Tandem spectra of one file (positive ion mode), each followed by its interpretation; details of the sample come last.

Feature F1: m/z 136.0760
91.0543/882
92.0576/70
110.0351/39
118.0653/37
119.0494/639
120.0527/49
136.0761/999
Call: The ion is C8H10NO+. RT = 0.3 min.
Peaks: 91.0543 C7H7+; 118.0653 C8H8N+; 119.0494 C8H7O+; 136.0761 precursor

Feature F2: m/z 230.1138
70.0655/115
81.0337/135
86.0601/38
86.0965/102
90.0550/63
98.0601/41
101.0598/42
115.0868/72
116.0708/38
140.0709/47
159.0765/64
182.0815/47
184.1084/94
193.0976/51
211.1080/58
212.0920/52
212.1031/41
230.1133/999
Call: Ion C9H16N3O4+, likely [M+H]+ of C9H15N3O4; structure open. RT = 0.4 min.
Peaks: 70.0655 C4H8N+; 81.0337 C5H5O+; 86.0601 C4H8NO+; 86.0965 C5H12N+; 90.0550 C3H8NO2+; 98.0601 C5H8NO+; 101.0598 C5H9O2+; 115.0868 C5H11N2O+; 116.0708 C5H10NO2+; 140.0709 C7H10NO2+; 159.0765 C6H11N2O3+; 184.1084 C8H14N3O2+; 212.1031 C9H14N3O3+; 230.1133 precursor

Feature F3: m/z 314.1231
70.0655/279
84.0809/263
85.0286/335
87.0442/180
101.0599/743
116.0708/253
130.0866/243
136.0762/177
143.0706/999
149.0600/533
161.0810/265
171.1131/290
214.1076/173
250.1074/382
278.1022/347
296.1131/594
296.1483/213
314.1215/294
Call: Ion C14H20NO7+, likely [M+H]+ of C14H19NO7; structure open. RT = 0.4 min.
Peaks: 70.0655 C4H8N+; 84.0809 C5H10N+; 85.0286 C4H5O2+; 87.0442 C4H7O2+; 101.0599 C5H9O2+; 116.0708 C5H10NO2+; 130.0866 C6H12NO2+; 136.0762 C8H10NO+; 143.0706 C7H11O3+; 149.0600 C9H9O2+; 161.0810 C7H13O4+; 214.1076 C10H16NO4+; 250.1074 C13H16NO4+; 278.1022 C14H16NO5+; 296.1131 C14H18NO6+; 314.1215 precursor

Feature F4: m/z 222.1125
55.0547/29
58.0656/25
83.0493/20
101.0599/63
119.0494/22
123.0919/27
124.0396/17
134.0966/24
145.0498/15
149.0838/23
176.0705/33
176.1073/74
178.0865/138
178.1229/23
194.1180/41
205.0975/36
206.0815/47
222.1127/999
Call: The ion is C12H16NO3+. RT = 0.4 min.
Peaks: 55.0547 C4H7+; 58.0656 C3H8N+; 83.0493 C5H7O+; 101.0599 C5H9O2+; 119.0494 C8H7O+; 124.0396 C6H6NO2+; 134.0966 C9H12N+; 149.0838 C9H11NO+•; 176.0705 C10H10NO2+; 176.1073 C11H14NO+; 178.0865 C10H12NO2+; 178.1229 C11H16NO+; 194.1180 C11H16NO2+; 206.0815 C11H12NO3+; 222.1127 precursor

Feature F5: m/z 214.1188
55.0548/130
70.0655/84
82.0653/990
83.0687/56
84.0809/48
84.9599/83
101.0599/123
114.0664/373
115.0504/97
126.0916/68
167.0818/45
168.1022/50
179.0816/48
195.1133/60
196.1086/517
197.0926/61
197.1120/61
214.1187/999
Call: The ion is C9H16N3O3+. RT = 0.3 min.
Peaks: 55.0548 C4H7+; 70.0655 C4H8N+; 82.0653 C5H8N+; 84.0809 C5H10N+; 101.0599 C5H9O2+; 114.0664 C4H8N3O+; 115.0504 C4H7N2O2+; 126.0916 C7H12NO+; 167.0818 C8H11N2O2+; 179.0816 C9H11N2O2+; 196.1086 C9H14N3O2+; 197.0926 C9H13N2O3+; 214.1187 precursor

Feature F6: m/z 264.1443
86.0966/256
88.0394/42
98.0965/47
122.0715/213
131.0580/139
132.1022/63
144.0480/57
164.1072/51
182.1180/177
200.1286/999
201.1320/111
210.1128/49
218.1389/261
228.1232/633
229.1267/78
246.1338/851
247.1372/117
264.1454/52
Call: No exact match. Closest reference: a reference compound, CC(C)CC(NC(C=O)C(O)C(O)C(O)CO)C(=O)O ([M+H]+ 294.1547), shifted by -30.0106 (-CH2O). Ion C11H22NO6+, neutral C11H21NO6. The link is tentative. RT = 0.4 min.
Peaks: 86.0966 C5H12N+; 88.0394 C3H6NO2+; 98.0965 C6H12N+; 132.1022 C6H14NO2+; 164.1072 C10H14NO+; 182.1180 C10H16NO2+; 200.1286 C10H18NO3+; 210.1128 C11H16NO3+; 218.1389 C10H20NO4+; 228.1232 C11H18NO4+; 246.1338 C11H20NO5+; 264.1454 precursor

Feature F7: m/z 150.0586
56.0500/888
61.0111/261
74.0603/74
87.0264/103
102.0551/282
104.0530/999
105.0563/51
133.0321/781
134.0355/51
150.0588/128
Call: Neutral formula C5H11NO2S ([M+H]+); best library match Methionine, SMILES CSCCC(N)C(=O)O. A positional isomer or stereoisomer could give the same spectrum. Belongs to Organic acids and derivatives / Carboxylic acids and derivatives. RT = 0.3 min.
Peaks: 56.0500 C3H6N+; 61.0111 C2H5S+; 74.0603 C3H8NO+; 87.0264 C4H7S+; 102.0551 C4H8NO2+; 104.0530 C4H10NS+; 133.0321 C5H9O2S+; 150.0588 precursor

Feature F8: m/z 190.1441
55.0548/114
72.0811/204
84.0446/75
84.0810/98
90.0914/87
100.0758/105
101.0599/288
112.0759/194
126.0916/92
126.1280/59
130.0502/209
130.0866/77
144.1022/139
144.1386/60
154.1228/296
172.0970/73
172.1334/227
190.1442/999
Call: Ion C9H20NO3+, likely [M+H]+ of C9H19NO3; structure open. RT = 0.4 min.
Chance of each structure for C9H19NO3 [M+H]+: CC(O)C(C)NCCCCC(=O)O (in silico) 8%; 5-(4-hydroxybutylamino)pentanoic acid, O=C(O)CCCCNCCCCO 7%; other 85%
Peaks: 55.0548 C4H7+; 72.0811 C4H10N+; 84.0446 C4H6NO+; 84.0810 C5H10N+; 90.0914 C4H12NO+; 100.0758 C5H10NO+; 101.0599 C5H9O2+; 112.0759 C6H10NO+; 126.0916 C7H12NO+; 126.1280 C8H16N+; 130.0866 C6H12NO2+; 144.1022 C7H14NO2+; 144.1386 C8H18NO+; 154.1228 C9H16NO+; 172.1334 C9H18NO2+; 190.1442 precursor

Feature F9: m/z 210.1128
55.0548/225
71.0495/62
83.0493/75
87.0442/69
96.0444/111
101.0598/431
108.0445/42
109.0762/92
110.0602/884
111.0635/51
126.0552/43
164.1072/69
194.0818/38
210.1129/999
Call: Ion C11H16NO3+, likely [M+H]+ of C11H15NO3; structure open. RT = 0.3 min.
Peaks: 55.0548 C4H7+; 71.0495 C4H7O+; 83.0493 C5H7O+; 87.0442 C4H7O2+; 96.0444 C5H6NO+; 101.0598 C5H9O2+; 108.0445 C6H6NO+; 110.0602 C6H8NO+; 126.0552 C6H8NO2+; 164.1072 C10H14NO+; 194.0818 C10H12NO3+; 210.1129 precursor

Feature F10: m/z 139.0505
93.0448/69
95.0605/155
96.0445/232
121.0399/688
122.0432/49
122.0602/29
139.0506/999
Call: [M+H]+ of Urocanic acid (C6H6N2O2); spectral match. O=C(O)C=Cc1cnc[nH]1 No standard was run, so an isomer is possible. Class: Azoles. RT = 0.3 min.
Peaks: 93.0448 C5H5N2+; 95.0605 C5H7N2+; 121.0399 C6H5N2O+; 139.0506 precursor

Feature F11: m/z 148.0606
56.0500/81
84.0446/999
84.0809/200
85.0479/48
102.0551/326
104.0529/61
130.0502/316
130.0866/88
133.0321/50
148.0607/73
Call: Neutral formula C5H9NO4 ([M+H]+); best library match glutamic acid, SMILES NC(CCC(=O)O)C(=O)O. Regioisomers cannot be ruled out by MS2. Belongs to Organic acids and derivatives / Carboxylic acids and derivatives. RT = 0.3 min.
Peaks: 56.0500 C3H6N+; 84.0446 C4H6NO+; 102.0551 C4H8NO2+; 130.0502 C5H8NO3+; 148.0607 precursor

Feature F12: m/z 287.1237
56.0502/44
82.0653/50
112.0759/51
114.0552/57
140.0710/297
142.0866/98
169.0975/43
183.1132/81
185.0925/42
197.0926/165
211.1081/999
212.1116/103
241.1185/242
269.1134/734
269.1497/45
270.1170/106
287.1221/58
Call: Ion C12H19N2O6+, likely [M+H]+ of C12H18N2O6; structure open. RT = 0.4 min.
Peaks: 56.0502 C3H6N+; 82.0653 C5H8N+; 112.0759 C6H10NO+; 114.0552 C5H8NO2+; 140.0710 C7H10NO2+; 142.0866 C7H12NO2+; 169.0975 C8H13N2O2+; 183.1132 C9H15N2O2+; 185.0925 C8H13N2O3+; 197.0926 C9H13N2O3+; 211.1081 C10H15N2O3+; 241.1185 C11H17N2O4+; 269.1134 C12H17N2O5+; 287.1221 precursor

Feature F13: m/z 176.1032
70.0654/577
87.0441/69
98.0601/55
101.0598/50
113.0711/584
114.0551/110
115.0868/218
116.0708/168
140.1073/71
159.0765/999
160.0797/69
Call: Citrulline, C6H13N3O3, [M+H]+, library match (level 2). SMILES C(CCNC(N)=O)C(N)C(=O)O. Belongs to Carboxylic acids and derivatives. RT = 0.3 min.
Peaks: 70.0654 C4H8N+; 113.0711 C5H9N2O+; 114.0551 C5H8NO2+; 115.0868 C5H11N2O+; 116.0708 C5H10NO2+ (*CCCC(N)C(=O)O); 159.0765 C6H11N2O3+

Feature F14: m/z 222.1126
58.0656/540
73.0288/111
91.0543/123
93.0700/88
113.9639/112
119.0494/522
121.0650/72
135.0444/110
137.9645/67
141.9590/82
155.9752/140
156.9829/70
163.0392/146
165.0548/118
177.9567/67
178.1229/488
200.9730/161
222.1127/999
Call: The ion is C12H16NO3+. RT = 0.1 min.
Peaks: 58.0656 C3H8N+; 73.0288 C3H5O2+; 91.0543 C7H7+; 93.0700 C7H9+; 119.0494 C8H7O+; 121.0650 C8H9O+; 135.0444 C8H7O2+; 163.0392 C9H7O3+; 165.0548 C9H9O3+; 178.1229 C11H16NO+; 222.1127 precursor

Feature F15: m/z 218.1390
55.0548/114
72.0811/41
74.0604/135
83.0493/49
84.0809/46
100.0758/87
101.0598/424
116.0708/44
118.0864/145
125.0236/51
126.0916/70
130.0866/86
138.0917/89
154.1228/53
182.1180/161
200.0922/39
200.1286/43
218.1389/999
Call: The ion is C10H20NO4+. RT = 0.4 min.
Peaks: 55.0548 C4H7+; 72.0811 C4H10N+; 74.0604 C3H8NO+; 83.0493 C5H7O+; 84.0809 C5H10N+; 100.0758 C5H10NO+; 101.0598 C5H9O2+; 116.0708 C5H10NO2+; 118.0864 C5H12NO2+; 126.0916 C7H12NO+; 130.0866 C6H12NO2+; 138.0917 C8H12NO+; 154.1228 C9H16NO+; 182.1180 C10H16NO2+; 200.1286 C10H18NO3+; 218.1389 precursor

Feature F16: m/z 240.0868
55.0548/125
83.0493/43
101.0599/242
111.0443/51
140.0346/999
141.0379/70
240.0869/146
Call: Ion C11H14NO5+, likely [M+H]+ of C11H13NO5; structure open. Likely class: Pyridines and derivatives. RT = 0.4 min.
Peaks: 55.0548 C4H7+; 83.0493 C5H7O+; 101.0599 C5H9O2+; 111.0443 C6H7O2+; 140.0346 C6H6NO3+; 240.0869 precursor

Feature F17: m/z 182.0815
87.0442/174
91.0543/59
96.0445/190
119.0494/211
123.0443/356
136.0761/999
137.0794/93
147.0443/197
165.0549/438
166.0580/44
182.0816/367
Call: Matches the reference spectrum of Tyrosine. Formula C9H11NO3, ion [M+H]+, structure NC(Cc1ccc(O)cc1)C(=O)O. Compound class: Organic acids and derivatives > Carboxylic acids and derivatives. RT = 0.3 min.
Peaks: 91.0543 C7H7+; 119.0494 C8H7O+; 123.0443 C7H7O2+; 136.0761 C8H10NO+; 147.0443 C9H7O2+; 165.0549 C9H9O3+; 182.0816 precursor

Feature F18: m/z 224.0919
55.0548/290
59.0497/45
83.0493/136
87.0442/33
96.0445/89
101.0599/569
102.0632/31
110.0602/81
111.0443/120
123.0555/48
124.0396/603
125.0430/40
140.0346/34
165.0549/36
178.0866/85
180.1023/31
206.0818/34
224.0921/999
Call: Ion C11H14NO4+, likely [M]+ of C11H14NO4; structure open. RT = 0.3 min.
Chance of each structure for C11H14NO4 [M]+: O=C(O)CCCC[n+]1cccc(C(=O)O)c1 (in silico) 16%; other 84%
Peaks: 55.0548 C4H7+; 59.0497 C3H7O+; 83.0493 C5H7O+; 87.0442 C4H7O2+; 96.0445 C5H6NO+; 101.0599 C5H9O2+; 110.0602 C6H8NO+; 111.0443 C6H7O2+; 124.0396 C6H6NO2+; 140.0346 C6H6NO3+; 165.0549 C9H9O3+; 178.0866 C10H12NO2+; 180.1023 C10H14NO2+; 206.0818 C11H12NO3+; 224.0921 precursor

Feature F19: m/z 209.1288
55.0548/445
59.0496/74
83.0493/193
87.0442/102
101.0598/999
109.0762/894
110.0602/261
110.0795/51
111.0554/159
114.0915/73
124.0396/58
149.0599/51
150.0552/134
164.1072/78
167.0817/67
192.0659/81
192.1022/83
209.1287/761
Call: Tentative composition C11H17N2O2+. RT = 0.4 min.
Peaks: 55.0548 C4H7+; 59.0496 C3H7O+; 83.0493 C5H7O+; 87.0442 C4H7O2+; 101.0598 C5H9O2+; 109.0762 C6H9N2+; 110.0602 C6H8NO+; 111.0554 C5H7N2O+; 114.0915 C6H12NO+; 124.0396 C6H6NO2+; 149.0599 C9H9O2+; 150.0552 C8H8NO2+; 164.1072 C10H14NO+; 167.0817 C8H11N2O2+; 192.1022 C11H14NO2+; 209.1287 precursor

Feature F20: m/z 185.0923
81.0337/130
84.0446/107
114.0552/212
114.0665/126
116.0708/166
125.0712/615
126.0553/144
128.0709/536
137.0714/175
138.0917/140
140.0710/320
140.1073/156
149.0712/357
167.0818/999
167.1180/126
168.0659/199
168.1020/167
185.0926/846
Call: The ion is C8H13N2O3+. RT = 0.4 min.
Peaks: 81.0337 C5H5O+; 84.0446 C4H6NO+; 114.0552 C5H8NO2+; 116.0708 C5H10NO2+; 125.0712 C6H9N2O+; 126.0553 C6H8NO2+; 128.0709 C6H10NO2+; 137.0714 C7H9N2O+; 140.0710 C7H10NO2+; 149.0712 C8H9N2O+; 167.0818 C8H11N2O2+; 168.0659 C8H10NO3+; 185.0926 precursor

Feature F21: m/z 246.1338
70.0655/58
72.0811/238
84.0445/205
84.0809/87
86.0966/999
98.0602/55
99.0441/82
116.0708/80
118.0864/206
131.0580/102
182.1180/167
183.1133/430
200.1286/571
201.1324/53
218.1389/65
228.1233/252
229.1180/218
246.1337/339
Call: The ion is C11H20NO5+. Likely class: Carboxylic acids and derivatives. RT = 0.4 min.
Peaks: 70.0655 C4H8N+; 72.0811 C4H10N+; 84.0445 C4H6NO+; 84.0809 C5H10N+; 86.0966 C5H12N+; 98.0602 C5H8NO+; 99.0441 C5H7O2+; 116.0708 C5H10NO2+; 118.0864 C5H12NO2+; 182.1180 C10H16NO2+; 200.1286 C10H18NO3+; 218.1389 C10H20NO4+; 228.1233 C11H18NO4+; 246.1337 precursor

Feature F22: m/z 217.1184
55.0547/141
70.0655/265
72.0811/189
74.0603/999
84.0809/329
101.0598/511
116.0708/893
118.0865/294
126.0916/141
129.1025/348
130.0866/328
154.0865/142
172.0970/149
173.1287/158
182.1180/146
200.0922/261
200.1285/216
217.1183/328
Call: Ion C9H17N2O4+, likely [M+H]+ of C9H16N2O4; structure open. Likely class: Carboxylic acids and derivatives. RT = 0.4 min.
Peaks: 55.0547 C4H7+; 70.0655 C4H8N+; 72.0811 C4H10N+; 74.0603 C3H8NO+; 84.0809 C5H10N+; 101.0598 C5H9O2+; 116.0708 C5H10NO2+; 118.0865 C5H12NO2+; 126.0916 C7H12NO+; 129.1025 C6H13N2O+; 130.0866 C6H12NO2+; 154.0865 C8H12NO2+; 172.0970 C8H14NO3+; 173.1287 C8H17N2O2+; 200.0922 C9H14NO4+; 217.1183 precursor

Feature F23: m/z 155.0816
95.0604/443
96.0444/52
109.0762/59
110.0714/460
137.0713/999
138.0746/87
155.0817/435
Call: Ion C7H11N2O2+, likely [M+H]+ of C7H10N2O2; structure open. RT = 0.3 min.
Chance of each structure for C7H10N2O2 [M+H]+: 3-(1-methylimidazol-4-yl)propanoic acid, Cn1cnc(CCC(=O)O)c1 13%; other 87%
Peaks: 95.0604 C5H7N2+; 96.0444 C5H6NO+; 109.0762 C6H9N2+; 137.0713 C7H9N2O+; 155.0817 precursor

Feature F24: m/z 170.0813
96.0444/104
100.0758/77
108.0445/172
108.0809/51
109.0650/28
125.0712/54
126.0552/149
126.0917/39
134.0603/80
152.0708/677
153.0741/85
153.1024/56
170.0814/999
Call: Ion C8H12NO3+, likely [M+H]+ of C8H11NO3; structure open. RT = 0.3 min.
Peaks: 96.0444 C5H6NO+; 100.0758 C5H10NO+; 108.0445 C6H6NO+; 108.0809 C7H10N+; 109.0650 C7H9O+; 126.0552 C6H8NO2+; 126.0917 C7H12NO+; 134.0603 C8H8NO+; 152.0708 C8H10NO2+; 170.0814 precursor

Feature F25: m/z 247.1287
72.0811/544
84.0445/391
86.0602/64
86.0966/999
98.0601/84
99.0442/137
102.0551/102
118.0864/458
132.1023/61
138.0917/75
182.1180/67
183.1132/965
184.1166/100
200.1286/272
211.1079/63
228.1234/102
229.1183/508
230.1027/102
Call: Ion C10H19N2O5+, likely [M+H]+ of C10H18N2O5; structure open. Likely class: Carboxylic acids and derivatives. RT = 0.4 min.
Chance of each structure for C10H18N2O5 [M+H]+: H-glu-val-oh, CC(C)C(NC(=O)C(N)CCC(=O)O)C(=O)O 49%; gamma-glutamylvaline, CC(C)C(NC(=O)CCC(N)C(=O)O)C(=O)O 9%; other 42%
Peaks: 72.0811 C4H10N+; 84.0445 C4H6NO+; 86.0602 C4H8NO+; 86.0966 C5H12N+; 98.0601 C5H8NO+; 99.0442 C5H7O2+; 102.0551 C4H8NO2+; 118.0864 C5H12NO2+; 132.1023 C6H14NO2+; 138.0917 C8H12NO+; 183.1132 C9H15N2O2+; 211.1079 C10H15N2O3+; 229.1183 C10H17N2O4+; 230.1027 C10H16NO5+

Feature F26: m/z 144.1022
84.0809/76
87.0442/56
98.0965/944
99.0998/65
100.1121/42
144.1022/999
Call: The ion is C7H14NO2+. RT = 0.3 min.
Peaks: 84.0809 C5H10N+; 87.0442 C4H7O2+; 98.0965 C6H12N+; 100.1121 C6H14N+; 144.1022 precursor

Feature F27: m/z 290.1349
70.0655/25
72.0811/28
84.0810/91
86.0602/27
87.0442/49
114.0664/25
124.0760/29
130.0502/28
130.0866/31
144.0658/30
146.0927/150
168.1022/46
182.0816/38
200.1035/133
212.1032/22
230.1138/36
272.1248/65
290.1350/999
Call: Tentative composition C11H20N3O6+. RT = 0.3 min.
Peaks: 70.0655 C4H8N+; 72.0811 C4H10N+; 84.0810 C5H10N+; 86.0602 C4H8NO+; 87.0442 C4H7O2+; 114.0664 C4H8N3O+; 124.0760 C7H10NO+; 130.0502 C5H8NO3+; 130.0866 C6H12NO2+; 144.0658 C6H10NO3+; 146.0927 C5H12N3O2+; 168.1022 C9H14NO2+; 182.0816 C9H12NO3+; 200.1035 C8H14N3O3+; 212.1032 C9H14N3O3+; 230.1138 C9H16N3O4+; 272.1248 C11H18N3O5+; 290.1350 precursor

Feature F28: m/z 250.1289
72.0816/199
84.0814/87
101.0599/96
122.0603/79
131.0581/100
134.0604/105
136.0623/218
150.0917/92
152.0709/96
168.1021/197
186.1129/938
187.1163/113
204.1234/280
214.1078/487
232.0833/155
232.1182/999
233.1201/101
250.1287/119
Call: Ion C10H20NO6+, likely [M+H]+ of C10H19NO6; structure open. Likely class: Carboxylic acids and derivatives. RT = 0.4 min.
Chance of each structure for C10H19NO6 [M+H]+: CC(C)C(NCC(=O)C(O)C(O)CO)C(=O)O 20%; CC(C)C(NCC1(O)OCC(O)C1O)C(=O)O (in silico) 6%; other 74%
Peaks: 72.0816 C4H10N+; 84.0814 C5H10N+; 101.0599 C5H9O2+; 122.0603 C7H8NO+; 134.0604 C8H8NO+; 150.0917 C9H12NO+; 152.0709 C8H10NO2+; 168.1021 C9H14NO2+; 186.1129 C9H16NO3+; 204.1234 C9H18NO4+; 214.1078 C10H16NO4+; 232.1182 C10H18NO5+; 250.1287 precursor

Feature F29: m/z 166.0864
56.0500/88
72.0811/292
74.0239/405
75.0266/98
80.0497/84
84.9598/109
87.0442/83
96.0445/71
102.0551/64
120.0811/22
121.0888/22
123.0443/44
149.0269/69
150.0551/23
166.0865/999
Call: The ion is C9H12NO2+. RT = 0.3 min.
Peaks: 56.0500 C3H6N+; 74.0239 C2H4NO2+; 80.0497 C5H6N+; 87.0442 C4H7O2+; 96.0445 C5H6NO+; 102.0551 C4H8NO2+; 120.0811 C8H10N+; 123.0443 C7H7O2+; 150.0551 C8H8NO2+; 166.0865 precursor

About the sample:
Organism: Homo sapiens
MS platform: Q Exactive
Study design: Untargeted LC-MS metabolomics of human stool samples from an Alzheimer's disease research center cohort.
Material: stool
Title: U19 Stanford ADRC Samples
